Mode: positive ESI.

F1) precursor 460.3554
57.0704,7 C4H9+
69.0703,12 C5H9+
81.0701,28 C6H9+
83.0858,8 C6H11+
91.8921,7
93.0699,8 C7H9+
95.0857,24 C7H11+
109.1014,14 C8H13+
119.0857,7 C9H11+
121.1014,13
135.0805,7 C9H11O+
135.1169,6
164.0836,27
165.0913,100
179.0704,7
205.1224,20
414.3508,7
460.3545,18 precursor
Annotation?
Level 4: C25H50NO4P | [M+H]+. Elutes at 7.0 min.

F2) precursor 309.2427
67.0546,71 C5H7+
69.0702,50 C5H9+
71.0859,56 C5H11+
79.0545,35 C6H7+
81.0701,100 C6H9+
83.0857,50 C6H11+
93.0700,67 C7H9+
95.0856,79 C7H11+
97.1013,53 C7H13+
107.0856,65 C8H11+
109.1013,69 C8H13+
121.1013,87
133.1013,36
135.1170,72
147.1170,41 C11H15+ (loss of C8H18O3)
149.1328,36 C11H17+ (loss of C8H16O3)
151.1118,35 C10H15O+ (loss of C9H18O2)
277.2166,83 C18H29O2+ (loss of CH4O)
Identity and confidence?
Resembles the [M+H-H2O]+ spectrum of FA 18:1;O methyl ester (m/z 295.2632); the precursor differs by +O -H2. That gives C19H33O3+. Reads as CH2 oxidized to a carbonyl. The link is tentative. Elutes at 5.6 min.

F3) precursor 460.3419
69.0703,5 C5H9+
81.0701,13 C6H9+
95.0857,13 C7H11+
107.0857,5 C8H11+
109.1013,11 C8H13+
119.0493,7 C8H7O+
119.0858,10 C9H11+
121.1013,5
136.0760,100 C8H10NO+
137.0599,21 C8H9O2+
137.0791,7
147.0446,6 C9H7O2+
149.1327,5 C11H17+
165.0914,7 C10H13O2+
179.0705,43 C10H11O3+
180.0740,5
196.0971,58 C10H14NO3+
197.1010,7
Which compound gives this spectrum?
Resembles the [M+H]+ spectrum of FA 18:1 amide of tyrosine (m/z 446.3265); the precursor differs by +CH2. That gives C28H45NO4 ([M+H]+). Suggests one more CH2 (methylated form or homolog). The link is tentative. Elutes at 6.6 min.

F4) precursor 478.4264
69.0703,22 C5H9+
81.0702,67 C6H9+
93.0701,35 C7H9+
95.0857,78 C7H11+
105.0701,29 C8H9+
107.0857,55 C8H11+
109.1014,100 C8H13+
119.0857,23 C9H11+
121.1014,46
123.1170,40 C9H15+
127.1119,22 C8H15O+
133.1013,31
135.1170,55
147.1170,32 C11H15+
149.1328,43 C11H17+
161.1327,24 C12H17+
163.1485,23 C12H19+
177.1638,22 C13H21+
What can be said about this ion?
The ion is C30H56NO3+. Estimated probability 1.00. Elutes at 6.5 min.

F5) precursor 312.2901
55.0548,14 C4H7+
60.0449,100
69.0704,37 C5H9+
71.0859,22 C5H11+
73.0289,18 C3H5O2+
81.0701,30 C6H9+
83.0858,24 C6H11+
95.0857,33 C7H11+
97.1013,30 C7H13+
109.1014,17 C8H13+
119.0858,17 C9H11+ (loss of C10H27NO2)
121.1016,14
133.1014,15
147.1170,16 C11H15+ (loss of C8H23NO2)
149.1329,16 C11H17+ (loss of C8H21NO2)
161.1326,14 C12H17+ (loss of C7H21NO2)
245.2268,16 C18H29+ (loss of CH9NO2)
263.2375,14 C18H31O+ (loss of CH7NO)
What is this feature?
The ion is C19H38NO2+. Estimated probability 0.94. Elutes at 7.3 min.

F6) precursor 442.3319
57.0705,10 C4H9+
69.0703,13 C5H9+
81.0702,24 C6H9+
83.0857,7 C6H11+
93.0700,7 C7H9+
95.0857,18 C7H11+
107.0856,9 C8H11+
109.1013,14 C8H13+
120.0810,100 C8H10N+
121.0843,10
121.1014,8
123.1169,11 C9H15+
135.1171,7
149.1327,7 C11H17+
164.0708,27 C9H10NO2+
165.0913,54 C10H13O2+
180.1021,73 C10H14NO2+
205.1229,7 C13H17O2+
Identity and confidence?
Ion C28H44NO3+, likely [M+H]+ of C28H43NO3; structure open. Estimated probability 0.95. Elutes at 6.9 min.

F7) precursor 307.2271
67.0547,21 C5H7+
69.0703,17 C5H9+
81.0702,29 C6H9+
93.0701,23 C7H9+
95.0857,32 C7H11+
105.0701,27 C8H9+
107.0857,20 C8H11+
109.1014,17 C8H13+ (loss of C11H18O3)
119.0858,18 C9H11+ (loss of C10H20O3)
121.1013,20
133.1014,26
145.1014,14 C11H13+ (loss of C8H18O3)
147.1171,18 C11H15+ (loss of C8H16O3)
151.1120,18 C10H15O+ (loss of C9H16O2)
257.1902,16 C18H25O+ (loss of CH6O2)
275.2009,100 C18H27O2+ (loss of CH4O)
276.2044,18
307.2272,60 precursor
Best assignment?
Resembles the [M+H-2H2O]+ spectrum of FA 18:2;O3 (m/z 293.2111); the precursor differs by +CH2. Ion formula C19H31O3+. Suggests one more CH2 (methylated form or homolog). The scaffold is a hypothesis. Elutes at 5.7 min.

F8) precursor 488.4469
69.0702,33 C5H9+
81.0701,100 C6H9+
91.8905,15
95.0857,53 C7H11+
105.0700,22 C8H9+
107.0858,34 C8H11+
109.1013,82 C8H13+
119.0858,35 C9H11+
121.1014,74
123.1170,30 C9H15+
133.1014,19
135.1171,34
145.1013,15 C11H13+
147.1172,40 C11H15+
149.1326,17 C11H17+
159.1171,22 C12H15+
161.1326,20 C12H17+
189.1641,25 C14H21+
What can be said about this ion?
The ion is C32H58NO2+. Estimated probability 0.98. Elutes at 7.3 min.

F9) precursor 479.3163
69.0703,4
81.0702,7 C6H9+
93.0700,6 C7H9+
95.0857,10 C7H11+
107.0857,7 C8H11+
109.1014,13 C8H13+
119.0858,5 C9H11+
121.1013,5
123.1169,4 C9H15+
127.1120,6 C8H15O+
133.1014,5
135.1171,13
147.1171,4 C11H15+
153.1277,5 C10H17O+
165.0913,100 C10H13O2+
179.0705,5 C10H11O3+
187.0757,22 C12H11O2+
189.1641,4 C14H21+
Best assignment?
Tentative composition C31H43O4+. Another ion of the same compound would help confirm this. Estimated probability 0.52. Elutes at 6.4 min.

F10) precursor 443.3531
69.0703,31 C5H9+
81.0702,47 C6H9+
93.0700,26 C7H9+
95.0857,53 C7H11+
107.0857,28 C8H11+
109.1014,39 C8H13+
119.0856,17 C9H11+
121.1014,21
123.1169,18 C9H15+
133.1015,18
135.1171,26
149.1326,17 C11H17+
151.0757,100 C9H11O2+
165.0914,65 C10H13O2+
191.1070,44
203.1797,18
205.1228,19
443.3536,31 precursor
Identity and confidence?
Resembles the [M+H]+ spectrum of 11-oxo-alpha-amyrin (CC1CCC2(C)CCC3(C)C(=CC(=O)C4C5(C)CCC(O)C(C)(C)C5CCC43C)C2C1C, m/z 441.3727); the precursor differs by +O -CH2. Formula C29H46O3, [M+H]+. Treat the relationship as a lead only. Elutes at 6.4 min.

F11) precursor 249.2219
55.0548,17 C4H7+ (loss of C13H22O)
67.0547,20 C5H7+ (loss of C12H22O)
69.0703,27 C5H9+ (loss of C12H20O)
79.0545,12 C6H7+ (loss of C11H22O)
81.0338,37 C5H5O+ (loss of C12H24)
81.0702,31 C6H9+ (loss of C11H20O)
83.0494,12 C5H7O+ (loss of C12H22)
93.0700,15 C7H9+ (loss of C10H20O)
95.0493,33 C6H7O+ (loss of C11H22)
95.0857,24 C7H11+ (loss of C10H18O)
97.1014,14 C7H13+ (loss of C10H16O)
107.0857,14 C8H11+ (loss of C9H18O)
109.1014,18 C8H13+ (loss of C9H16O)
121.1013,13
133.1015,15
147.1168,11 C11H15+ (loss of C6H14O)
151.1121,45 C10H15O+ (loss of C7H14)
249.2217,100 precursor
Best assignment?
The ion is C17H29O+. Estimated probability 1.00. Elutes at 6.2 min.

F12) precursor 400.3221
57.0705,5 C4H9+
69.0704,7 C5H9+
81.0702,11 C6H9+
83.0858,7 C6H11+
93.0701,6 C7H9+
95.0857,10 C7H11+
97.1013,7 C7H13+
109.1013,7 C8H13+
119.0855,5 C9H11+
121.0650,100 C8H9O+
121.1014,5
122.0684,8
123.1170,5 C9H15+
133.1015,5
135.1171,5
138.0916,25 C8H12NO+
263.2378,6
400.3216,5 precursor
Which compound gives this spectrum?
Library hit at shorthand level: FA 18:2 amide of tyramine | C26H41NO2 | [M+H]+. Elutes at 6.3 min.

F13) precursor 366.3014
59.0609,17
67.0547,9 C5H7+
69.0703,12 C5H9+
81.0702,13 C6H9+
83.0857,7 C6H11+
93.0700,11 C7H9+
95.0856,9 C7H11+
104.0707,9 C4H10NO2+
135.1170,12
193.1229,21 C12H17O2+ (loss of C10H23NO)
194.1262,8
263.2010,7 C17H27O2+ (loss of C5H13NO)
264.2692,39 C18H34N+ (loss of C4H6O3)
265.2722,9
306.2797,100 C20H36NO+ (loss of C2H4O2)
307.2827,21
347.2589,20
348.2616,15
What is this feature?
The ion is C22H40NO3+. Estimated probability 0.96. Elutes at 6.3 min.

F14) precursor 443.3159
57.0704,6 C4H9+
69.0703,19 C5H9+
81.0702,30 C6H9+
83.0857,8 C6H11+
93.0699,8 C7H9+
95.0857,24 C7H11+
107.0857,12 C8H11+
109.1014,21 C8H13+
119.0856,6 C9H11+
121.1014,16
123.1171,12 C9H15+
135.1171,12
149.1327,6 C11H17+
151.0756,48 C9H11O2+
163.1120,7 C11H15O+
165.0913,100 C10H13O2+
191.1069,17 C12H15O2+
205.1226,15 C13H17O2+
Identity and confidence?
Tentative composition C28H43O4+. Another ion of the same compound would help confirm this. Estimated probability 0.86. Elutes at 6.7 min.

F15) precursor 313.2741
57.0704,11 C4H9+
67.0547,17 C5H7+
69.0703,18 C5H9+
71.0859,11 C5H11+
81.0701,30 C6H9+
83.0858,14 C6H11+
91.0544,12 C7H7+
95.0857,33 C7H11+
97.1014,15 C7H13+
105.0337,15
109.1014,25 C8H13+
119.0858,43 C9H11+ (loss of C10H26O3)
121.1013,12
123.1170,13 C9H15+ (loss of C10H22O3)
135.1171,13
149.0600,100
261.2216,14 C18H29O+ (loss of CH8O2)
279.2323,40 C18H31O2+ (loss of CH6O)
Annotation?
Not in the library, but it fragments like FA 18:1;O2 offset by -1.9793 = +CH2 -O. Formula C19H36O3, [M+H]+. The formula is firmer than the structure. Elutes at 5.7 min.

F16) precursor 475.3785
69.0703,32 C5H9+
81.0702,90 C6H9+
93.0701,58 C7H9+
95.0857,96 C7H11+
107.0858,65 C8H11+
109.1014,100 C8H13+
119.0858,32 C9H11+
121.1014,56
123.1170,56 C9H15+
133.1013,38
135.1171,51
147.1170,42 C11H15+
149.1330,48 C11H17+
151.0755,23 C9H11O2+
161.1326,23 C12H17+
163.1483,23 C12H19+
165.0913,63 C10H13O2+
205.1226,40 C13H17O2+
What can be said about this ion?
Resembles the [M+H-H2O]+ spectrum of Protopanaxadiol (CC(C)=CCCC(C)(O)C1CCC2(C)C1C(O)CC1C3(C)CCC(O)C(C)(C)C3CCC12C, m/z 443.3884); the precursor differs by +O2. Ion formula C30H51O4+. Reads as two more oxygens. The link is tentative. Elutes at 6.4 min.

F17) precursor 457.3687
69.0703,23 C5H9+
81.0702,43 C6H9+
83.0858,15 C6H11+
85.0287,17
93.0701,21 C7H9+
95.0857,41 C7H11+
107.0858,23 C8H11+
109.1013,37 C8H13+
121.1014,22
123.1171,16 C9H15+
135.1169,27
147.1171,17 C11H15+
149.1328,25 C11H17+
165.0912,100 C10H13O2+
166.0942,16
191.1068,15 C12H15O2+
205.1227,16 C13H17O2+
315.2321,22
Best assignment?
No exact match. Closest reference: Protopanaxadiol, CC(C)=CCCC(C)(O)C1CCC2(C)C1C(O)CC1C3(C)CCC(O)C(C)(C)C3CCC12C ([M+H-2H2O]+ 425.3778), shifted by +31.9898 (+O2). Ion formula C30H49O3+. The scaffold is a hypothesis. Elutes at 6.4 min.

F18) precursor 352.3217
55.0548,9 C4H7+
57.0704,5 C4H9+
67.0546,6 C5H7+
69.0703,4 C5H9+
71.0859,5 C5H11+
72.0811,100 C4H10N+
81.0701,10 C6H9+
89.0598,6
90.0915,83 C4H12NO+
90.9768,4
95.0857,11 C7H11+
109.1014,7 C8H13+
151.0968,6
264.2689,45
265.2725,7
282.2799,4
334.3109,10 C22H40NO+ (loss of H2O)
352.3214,8 precursor
What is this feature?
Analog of FA 18:2 amide of norvaline; mass difference -27.9949, -CO. Formula C22H41NO2, [M+H]+. The formula is firmer than the structure. Elutes at 6.1 min.

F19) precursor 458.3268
81.0702,9 C6H9+
93.0701,5 C7H9+
95.0857,10 C7H11+
107.0857,7 C8H11+
109.1014,7 C8H13+
115.0368,25
121.1014,8
123.1170,5 C9H15+
135.1171,6
147.1171,5 C11H15+
149.0964,6 C10H13O+
151.0757,100 C9H11O2+
152.0789,8
161.1328,6 C12H17+
165.0913,10 C10H13O2+
177.0913,8 C11H13O2+
191.1069,41 C12H15O2+
205.1226,10 C13H17O2+
What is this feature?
Ion C28H44NO4+, likely [M+NH4]+ of C28H40O4; structure open. Estimated probability 0.99. Elutes at 6.2 min.
Candidates for C28H40O4 [M+NH4]+, with the chance of each: 13'-carboxy-gamma-tocotrienol, CC(=CCCC(C)=CCCC1(C)CCc2cc(O)c(C)c(C)c2O1)CCC=C(C)C(=O)O: 0.21; CC(=CCCC(C)=CCCC1(C)CCc2c(C)c(O)cc(C)c2O1)CCC=C(C)C(=O)O: 0.07; CC(=CCCC1(C)CCc2cc(O)cc(C)c2O1)CCC=C(C)CC(C)C=C(C)C(=O)O: 0.04; none of these: 0.68

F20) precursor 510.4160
81.0702,3
89.0600,6
93.0701,4 C7H9+
95.0857,5 C7H11+
107.0858,5 C8H11+
125.0963,3
133.1013,7
135.1170,100
136.1204,10
149.1327,5 C11H17+
159.1169,4
177.1275,9 C12H17O+
195.1383,9 C12H19O2+
202.1230,10 C13H16NO+
220.1334,4
248.1283,22 C14H18NO3+
266.1391,19 C14H20NO4+
322.2017,3
What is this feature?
The ion is C30H56NO5+. Estimated probability 0.99. Elutes at 6.8 min.

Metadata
Source: Mus musculus
Mass spectrometer: Q Exactive
Material: feces
Method: C18 positive mode DDA Q Exactive
Study: Maternal Infant Mouse Antibiotics
